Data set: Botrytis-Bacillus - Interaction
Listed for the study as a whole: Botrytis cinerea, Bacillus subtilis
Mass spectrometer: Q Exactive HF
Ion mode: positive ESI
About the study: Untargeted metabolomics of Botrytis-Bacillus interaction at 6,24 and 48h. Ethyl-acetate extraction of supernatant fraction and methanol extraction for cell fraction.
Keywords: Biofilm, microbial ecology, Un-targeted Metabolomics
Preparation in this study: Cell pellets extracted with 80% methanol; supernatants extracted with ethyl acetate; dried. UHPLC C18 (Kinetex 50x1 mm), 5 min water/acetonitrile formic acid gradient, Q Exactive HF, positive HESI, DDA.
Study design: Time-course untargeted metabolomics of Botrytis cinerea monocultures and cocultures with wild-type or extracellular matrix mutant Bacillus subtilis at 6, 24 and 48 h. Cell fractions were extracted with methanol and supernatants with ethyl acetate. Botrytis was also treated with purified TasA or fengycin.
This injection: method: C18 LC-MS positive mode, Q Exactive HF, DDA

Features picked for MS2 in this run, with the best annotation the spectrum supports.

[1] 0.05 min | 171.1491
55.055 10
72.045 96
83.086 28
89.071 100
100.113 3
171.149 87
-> C9H19N2O+; most likely C9H18N2O as [M+H]+. No structure assigned.
Peak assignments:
  m/z 55.055 C4H7+
  m/z 72.045 C3H6NO+ loss of C6H13N
  m/z 83.086 C6H11+ loss of C3H8N2O
  m/z 89.071 C3H9N2O+ loss of C6H10
  m/z 171.149 C9H19N2O+ precursor
Possible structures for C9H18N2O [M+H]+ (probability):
  3-Cyclohexyl-1,1-dimethylurea, CN(C)C(=O)NC1CCCCC1, p=28%
  none of these, p=72%

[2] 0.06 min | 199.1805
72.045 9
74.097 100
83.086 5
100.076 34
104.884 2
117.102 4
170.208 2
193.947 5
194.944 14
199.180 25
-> C11H23N2O+; most likely C11H22N2O as [M+H]+. No structure assigned.
Peak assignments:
  m/z 72.045 C3H6NO+
  m/z 74.097 C4H12N+
  m/z 83.086 C6H11+
  m/z 100.076 C5H10NO+ loss of C6H13N
  m/z 199.180 C11H23N2O+ precursor
Possible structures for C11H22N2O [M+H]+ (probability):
  3-cyclohexyl-1,1-diethylurea, CCN(CC)C(=O)NC1CCCCC1, p=20%
  none of these, p=80%

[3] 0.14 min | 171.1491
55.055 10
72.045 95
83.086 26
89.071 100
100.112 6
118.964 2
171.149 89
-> C9H19N2O+; most likely C9H18N2O as [M+H]+. No structure assigned.
Peak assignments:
  m/z 55.055 C4H7+
  m/z 72.045 C3H6NO+ loss of C6H13N
  m/z 83.086 C6H11+ loss of C3H8N2O
  m/z 89.071 C3H9N2O+ loss of C6H10
  m/z 100.112 C6H14N+ loss of C3H5NO
  m/z 171.149 C9H19N2O+ precursor
Possible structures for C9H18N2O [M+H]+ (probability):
  3-Cyclohexyl-1,1-dimethylurea, CN(C)C(=O)NC1CCCCC1, p=28%
  none of these, p=72%

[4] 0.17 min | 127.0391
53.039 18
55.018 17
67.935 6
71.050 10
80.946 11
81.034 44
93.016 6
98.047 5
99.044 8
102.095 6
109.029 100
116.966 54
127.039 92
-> The ion is C6H7O3+.
Peak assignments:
  m/z 53.039 C4H5+ loss of C2H2O3
  m/z 55.018 C3H3O+ loss of C3H4O2
  m/z 71.050 C4H7O+ loss of C2O2
  m/z 81.034 C5H5O+ loss of CH2O2
  m/z 99.044 C5H7O2+ loss of CO
  m/z 109.029 C6H5O2+ loss of H2O
  m/z 127.039 C6H7O3+ precursor

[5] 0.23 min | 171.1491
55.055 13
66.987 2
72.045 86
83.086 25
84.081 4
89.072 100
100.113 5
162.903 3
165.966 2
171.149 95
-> C9H19N2O+; most likely C9H18N2O as [M+H]+. No structure assigned.
Peak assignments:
  m/z 55.055 C4H7+
  m/z 72.045 C3H6NO+ loss of C6H13N
  m/z 83.086 C6H11+ loss of C3H8N2O
  m/z 84.081 C5H10N+ loss of C4H9NO
  m/z 89.072 C3H9N2O+ loss of C6H10
  m/z 100.113 C6H14N+ loss of C3H5NO
  m/z 171.149 C9H19N2O+ precursor
Possible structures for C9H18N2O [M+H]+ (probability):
  3-Cyclohexyl-1,1-dimethylurea, CN(C)C(=O)NC1CCCCC1, p=28%
  none of these, p=72%

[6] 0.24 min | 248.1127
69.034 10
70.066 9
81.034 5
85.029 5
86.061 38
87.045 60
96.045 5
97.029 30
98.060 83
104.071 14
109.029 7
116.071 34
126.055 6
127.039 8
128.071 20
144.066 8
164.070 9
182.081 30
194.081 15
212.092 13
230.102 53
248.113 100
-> The ion is C10H18NO6+.
Peak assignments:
  m/z 69.034 C4H5O+
  m/z 70.066 C4H8N+
  m/z 81.034 C5H5O+
  m/z 85.029 C4H5O2+
  m/z 86.061 C4H8NO+
  m/z 87.045 C4H7O2+
  m/z 96.045 C5H6NO+
  m/z 97.029 C5H5O2+
  m/z 98.060 C5H8NO+
  m/z 104.071 C4H10NO2+
  m/z 109.029 C6H5O2+
  m/z 116.071 C5H10NO2+
  m/z 126.055 C6H8NO2+
  m/z 127.039 C6H7O3+
  m/z 128.071 C6H10NO2+
  m/z 144.066 C6H10NO3+
  m/z 164.070 C9H10NO2+ loss of CH8O4
  m/z 182.081 C9H12NO3+ loss of CH6O3
  m/z 194.081 C10H12NO3+ loss of 3 H2O
  m/z 212.092 C10H14NO4+ loss of 2 H2O
  m/z 230.102 C10H16NO5+ loss of H2O
  m/z 248.113 C10H18NO6+ precursor

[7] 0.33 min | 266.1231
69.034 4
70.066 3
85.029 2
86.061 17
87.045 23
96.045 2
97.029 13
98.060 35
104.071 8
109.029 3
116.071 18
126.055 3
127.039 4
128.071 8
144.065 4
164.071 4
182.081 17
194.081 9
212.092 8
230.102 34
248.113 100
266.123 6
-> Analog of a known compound (O=CC(NCC(O)CO)C(O)C(O)C(O)CO); mass difference +12.0000, +C. Likely C10H19NO7, observed as [M+H]+. The formula is firmer than the structure.
Peak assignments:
  m/z 85.029 C4H5O2+
  m/z 86.061 C4H8NO+
  m/z 96.045 C5H6NO+
  m/z 97.029 C5H5O2+
  m/z 98.060 C5H8NO+
  m/z 104.071 C4H10NO2+
  m/z 109.029 C6H5O2+
  m/z 116.071 C5H10NO2+
  m/z 126.055 C6H8NO2+
  m/z 127.039 C6H7O3+
  m/z 128.071 C6H10NO2+
  m/z 144.065 C6H10NO3+
  m/z 164.071 C9H10NO2+
  m/z 182.081 C9H12NO3+ loss of CH8O4
  m/z 194.081 C10H12NO3+ loss of H8O4
  m/z 212.092 C10H14NO4+ loss of 3 H2O
  m/z 230.102 C10H16NO5+ loss of 2 H2O
  m/z 248.113 C10H18NO6+ loss of H2O
  m/z 266.123 C10H20NO7+ precursor

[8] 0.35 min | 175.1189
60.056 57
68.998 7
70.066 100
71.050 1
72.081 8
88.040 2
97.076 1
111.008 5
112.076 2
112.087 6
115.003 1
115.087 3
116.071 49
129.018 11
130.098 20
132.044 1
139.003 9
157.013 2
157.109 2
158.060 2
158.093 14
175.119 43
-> [M+H]+, C6H14N4O2, N=C(N)NCCCC(N)C(=O)O, Arginine [level 2].
Peak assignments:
  m/z 70.066 C4H8N+
  m/z 71.050 C4H7O+
  m/z 72.081 C4H10N+
  m/z 97.076 C5H9N2+ loss of CH6N2O2
  m/z 112.087 C5H10N3+ loss of CH5NO2
  m/z 115.087 C5H11N2O+ loss of CH4N2O
  m/z 116.071 C5H10NO2+ (*CCCC(N)C(=O)O)
  m/z 130.098 C5H12N3O+ loss of CH3NO
  m/z 158.093 C6H12N3O2+ loss of NH3
  m/z 175.119 C6H15N4O2+ precursor

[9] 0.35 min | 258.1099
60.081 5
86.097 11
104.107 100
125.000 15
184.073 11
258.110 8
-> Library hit: Glycero-3-phosphocholine; C8H21NO6P; [M]+; C[N+](C)(C)CCOP(=O)(O)OCC(O)CO.
Peak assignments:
  m/z 60.081 C3H10N+
  m/z 86.097 C5H12N+
  m/z 104.107 C5H14NO+
  m/z 125.000 C2H6O4P+
  m/z 184.073 C5H15NO4P+ loss of C3H6O2
  m/z 258.110 C8H21NO6P+ precursor

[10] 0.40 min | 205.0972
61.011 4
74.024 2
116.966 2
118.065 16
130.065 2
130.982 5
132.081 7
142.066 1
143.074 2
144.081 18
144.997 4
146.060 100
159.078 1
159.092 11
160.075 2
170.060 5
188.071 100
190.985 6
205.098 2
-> [M+H]+ of Tryptophan (C11H12N2O2); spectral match. NC(Cc1c[nH]c2ccccc12)C(=O)O The isomer O=C(O)CNCc1c[nH]c2ccccc12 fits about as well.
Peak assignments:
  m/z 74.024 C2H4NO2+
  m/z 118.065 C8H8N+ loss of C3H5NO2
  m/z 130.065 C9H8N+ loss of C2H5NO2
  m/z 132.081 C9H10N+ loss of C2H3NO2
  m/z 142.066 C10H8N+ loss of CH5NO2
  m/z 144.081 C10H10N+ loss of CH3NO2
  m/z 146.060 C9H8NO+ loss of C2H5NO
  m/z 159.092 C10H11N2+ loss of CH2O2
  m/z 160.075 C10H10NO+ loss of CH3NO
  m/z 170.060 C11H8NO+ loss of H2O + NH3
  m/z 188.071 C11H10NO2+ loss of NH3
  m/z 205.098 C11H13N2O2+ precursor

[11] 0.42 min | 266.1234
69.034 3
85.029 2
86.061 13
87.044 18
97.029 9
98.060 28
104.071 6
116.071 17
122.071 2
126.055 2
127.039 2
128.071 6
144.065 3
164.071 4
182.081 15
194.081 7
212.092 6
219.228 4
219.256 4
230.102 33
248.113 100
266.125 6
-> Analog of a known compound (O=CC(NCC(O)CO)C(O)C(O)C(O)CO); mass difference +12.0000, +C. That gives C10H19NO7 ([M+H]+). The formula is firmer than the structure.
Peak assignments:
  m/z 85.029 C4H5O2+
  m/z 86.061 C4H8NO+
  m/z 97.029 C5H5O2+
  m/z 98.060 C5H8NO+
  m/z 104.071 C4H10NO2+
  m/z 116.071 C5H10NO2+
  m/z 126.055 C6H8NO2+
  m/z 127.039 C6H7O3+
  m/z 128.071 C6H10NO2+
  m/z 144.065 C6H10NO3+
  m/z 164.071 C9H10NO2+
  m/z 182.081 C9H12NO3+ loss of CH8O4
  m/z 194.081 C10H12NO3+ loss of H8O4
  m/z 212.092 C10H14NO4+ loss of 3 H2O
  m/z 230.102 C10H16NO5+ loss of 2 H2O
  m/z 248.113 C10H18NO6+ loss of H2O
  m/z 266.125 C10H20NO7+ precursor

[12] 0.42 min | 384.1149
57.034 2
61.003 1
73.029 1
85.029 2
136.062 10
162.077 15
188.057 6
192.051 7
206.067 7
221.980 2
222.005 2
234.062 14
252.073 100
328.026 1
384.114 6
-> [M+H]+, C14H17N5O8, n1(C2OC(CO)C(O)C2O)cnc2c(NC(CC(=O)O)C(=O)O)ncnc21, S-N6-succinyladenosine [level 2].
Peak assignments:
  m/z 57.034 C3H5O+
  m/z 73.029 C3H5O2+
  m/z 85.029 C4H5O2+
  m/z 136.062 C5H6N5+ protonated adenine
  m/z 384.114 C14H18N5O8+ precursor

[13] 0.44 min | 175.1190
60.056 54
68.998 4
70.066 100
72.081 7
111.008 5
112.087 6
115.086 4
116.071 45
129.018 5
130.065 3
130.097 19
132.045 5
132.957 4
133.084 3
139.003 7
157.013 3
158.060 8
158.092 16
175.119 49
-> Neutral formula C6H14N4O2 ([M+H]+); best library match Arginine, SMILES N=C(N)NCCCC(N)C(=O)O.
Peak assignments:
  m/z 70.066 C4H8N+
  m/z 72.081 C4H10N+
  m/z 112.087 C5H10N3+ loss of CH5NO2
  m/z 115.086 C5H11N2O+ loss of CH4N2O
  m/z 116.071 C5H10NO2+ (*CCCC(N)C(=O)O)
  m/z 130.097 C5H12N3O+ loss of CH3NO
  m/z 158.092 C6H12N3O2+ loss of NH3
  m/z 175.119 C6H15N4O2+ precursor

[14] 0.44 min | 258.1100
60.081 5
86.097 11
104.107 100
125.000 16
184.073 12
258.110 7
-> Glycero-3-phosphocholine, C8H21NO6P, [M]+, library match (level 2). SMILES C[N+](C)(C)CCOP(=O)(O)OCC(O)CO.
Peak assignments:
  m/z 60.081 C3H10N+
  m/z 86.097 C5H12N+
  m/z 104.107 C5H14NO+
  m/z 125.000 C2H6O4P+
  m/z 184.073 C5H15NO4P+ loss of C3H6O2
  m/z 258.110 C8H21NO6P+ precursor

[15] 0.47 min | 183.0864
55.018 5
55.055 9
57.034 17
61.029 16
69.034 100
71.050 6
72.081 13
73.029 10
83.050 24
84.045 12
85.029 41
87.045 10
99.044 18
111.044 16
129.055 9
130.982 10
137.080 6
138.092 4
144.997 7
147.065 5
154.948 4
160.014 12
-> Tentative: Mannitol (C6H14O6, [M+H]+), OCC(O)C(O)C(O)C(O)CO, or a close isomer.
Peak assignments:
  m/z 55.018 C3H3O+
  m/z 55.055 C4H7+
  m/z 57.034 C3H5O+
  m/z 61.029 C2H5O2+
  m/z 69.034 C4H5O+
  m/z 71.050 C4H7O+
  m/z 73.029 C3H5O2+
  m/z 83.050 C5H7O+
  m/z 85.029 C4H5O2+ loss of C2H10O4
  m/z 87.045 C4H7O2+ loss of C2H8O4
  m/z 99.044 C5H7O2+ loss of CH8O4
  m/z 111.044 C6H7O2+ loss of H8O4
  m/z 129.055 C6H9O3+ loss of 3 H2O
  m/z 147.065 C6H11O4+ loss of 2 H2O

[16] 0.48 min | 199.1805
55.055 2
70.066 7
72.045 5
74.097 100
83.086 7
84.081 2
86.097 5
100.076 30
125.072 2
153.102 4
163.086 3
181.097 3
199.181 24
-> C11H23N2O+; most likely C11H22N2O as [M+H]+. No structure assigned.
Peak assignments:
  m/z 70.066 C4H8N+
  m/z 72.045 C3H6NO+
  m/z 74.097 C4H12N+
  m/z 83.086 C6H11+
  m/z 86.097 C5H12N+
  m/z 100.076 C5H10NO+ loss of C6H13N
  m/z 199.181 C11H23N2O+ precursor
Possible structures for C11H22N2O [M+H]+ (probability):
  3-cyclohexyl-1,1-diethylurea, CCN(CC)C(=O)NC1CCCCC1, p=20%
  none of these, p=80%

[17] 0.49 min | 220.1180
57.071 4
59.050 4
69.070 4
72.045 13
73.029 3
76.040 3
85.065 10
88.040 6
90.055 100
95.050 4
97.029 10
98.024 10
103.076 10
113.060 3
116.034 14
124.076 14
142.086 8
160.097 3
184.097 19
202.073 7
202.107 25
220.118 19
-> [M+H]+, C9H17NO5, CC(C)(CO)C(O)C(=O)NCCC(=O)O, pantothenic acid [level 2].
Peak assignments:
  m/z 57.071 C4H9+
  m/z 59.050 C3H7O+
  m/z 69.070 C5H9+
  m/z 72.045 C3H6NO+
  m/z 73.029 C3H5O2+
  m/z 85.065 C5H9O+
  m/z 90.055 C3H8NO2+
  m/z 95.050 C6H7O+
  m/z 98.024 C4H4NO2+
  m/z 103.076 C5H11O2+ (*C(O)C(C)(C)CO)
  m/z 113.060 C6H9O2+
  m/z 116.034 C4H6NO3+ (*C(=O)NCCC(=O)O)
  m/z 124.076 C7H10NO+ loss of C2H8O4
  m/z 142.086 C7H12NO2+ loss of C2H6O3
  m/z 160.097 C7H14NO3+ (*CNC(=O)C(O)C(C)(C)CO)
  m/z 184.097 C9H14NO3+ loss of 2 H2O
  m/z 202.107 C9H16NO4+ loss of H2O
  m/z 220.118 C9H18NO5+ precursor

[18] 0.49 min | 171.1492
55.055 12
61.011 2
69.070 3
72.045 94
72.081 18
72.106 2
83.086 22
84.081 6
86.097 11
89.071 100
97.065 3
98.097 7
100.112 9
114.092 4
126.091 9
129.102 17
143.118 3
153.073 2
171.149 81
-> C9H19N2O+; most likely C9H18N2O as [M+H]+. No structure assigned.
Peak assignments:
  m/z 55.055 C4H7+
  m/z 72.045 C3H6NO+ loss of C6H13N
  m/z 72.081 C4H10N+ loss of C5H9NO
  m/z 83.086 C6H11+ loss of C3H8N2O
  m/z 84.081 C5H10N+ loss of C4H9NO
  m/z 86.097 C5H12N+ loss of C4H7NO
  m/z 89.071 C3H9N2O+ loss of C6H10
  m/z 98.097 C6H12N+ loss of C3H7NO
  m/z 100.112 C6H14N+ loss of C3H5NO
  m/z 114.092 C6H12NO+ loss of C3H7N
  m/z 126.091 C7H12NO+ loss of C2H7N
  m/z 129.102 C6H13N2O+ loss of C3H6
  m/z 171.149 C9H19N2O+ precursor

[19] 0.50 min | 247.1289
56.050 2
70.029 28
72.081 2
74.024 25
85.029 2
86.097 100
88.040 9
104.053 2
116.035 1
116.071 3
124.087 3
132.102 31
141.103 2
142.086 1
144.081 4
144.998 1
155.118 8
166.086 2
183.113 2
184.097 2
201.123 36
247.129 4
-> C10H19N2O5+; most likely C10H18N2O5 as [M+H]+. No structure assigned.
Peak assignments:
  m/z 70.029 C3H4NO+
  m/z 74.024 C2H4NO2+
  m/z 86.097 C5H12N+
  m/z 88.040 C3H6NO2+
  m/z 132.102 C6H14NO2+
  m/z 155.118 C8H15N2O+ loss of C2H4O4
  m/z 201.123 C9H17N2O3+ loss of CH2O2
  m/z 247.129 C10H19N2O5+ precursor
Possible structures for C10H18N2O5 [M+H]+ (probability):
  beta-Aspartylleucine, CC(C)CC(NC(=O)CC(N)C(=O)O)C(=O)O, p=43%
  Asp-Ile, CCC(C)C(NC(=O)C(N)CC(=O)O)C(=O)O, p=3%
  none of these, p=54%

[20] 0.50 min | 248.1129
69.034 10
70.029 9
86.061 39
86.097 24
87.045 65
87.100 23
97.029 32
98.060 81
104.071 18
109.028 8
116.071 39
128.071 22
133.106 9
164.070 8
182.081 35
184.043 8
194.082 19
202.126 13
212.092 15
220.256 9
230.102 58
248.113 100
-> The ion is C10H18NO6+.
Peak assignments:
  m/z 69.034 C4H5O+
  m/z 70.029 C3H4NO+
  m/z 86.061 C4H8NO+
  m/z 86.097 C5H12N+
  m/z 87.045 C4H7O2+
  m/z 97.029 C5H5O2+
  m/z 98.060 C5H8NO+
  m/z 104.071 C4H10NO2+
  m/z 109.028 C6H5O2+
  m/z 116.071 C5H10NO2+
  m/z 128.071 C6H10NO2+
  m/z 164.070 C9H10NO2+ loss of CH8O4
  m/z 182.081 C9H12NO3+ loss of CH6O3
  m/z 194.082 C10H12NO3+ loss of 3 H2O
  m/z 212.092 C10H14NO4+ loss of 2 H2O
  m/z 230.102 C10H16NO5+ loss of H2O
  m/z 248.113 C10H18NO6+ precursor
